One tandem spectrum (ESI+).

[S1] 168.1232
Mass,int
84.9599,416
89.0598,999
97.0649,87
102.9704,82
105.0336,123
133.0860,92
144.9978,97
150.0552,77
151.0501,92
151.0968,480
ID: C6H18NO4+; most likely C6H14O4 as [M+NH4]+. No structure assigned. (p = 0.94). Retention 28 s.
Possible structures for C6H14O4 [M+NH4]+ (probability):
  Triethylene glycol, OCCOCCOCCO (0.52)
  1-[1-(1-hydroxyethoxy)ethoxy]ethanol, CC(O)OC(C)OC(C)O (0.03)
  other (0.45)
Assigned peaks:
  m/z 89.0598 C4H9O2+ (loss of C2H9NO2)
  m/z 97.0649 C6H9O+ (loss of H9NO3)
  m/z 133.0860 C6H13O3+ (loss of H2O + NH3)
  m/z 151.0968 C6H15O4+ (loss of NH3)

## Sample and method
Sample origin: Homo sapiens
Acquired on: Q Exactive
Sample metadata: method: C18 reverse phase, positive ESI, Q Exactive; extract: ethanol-water (9:1); material: feces
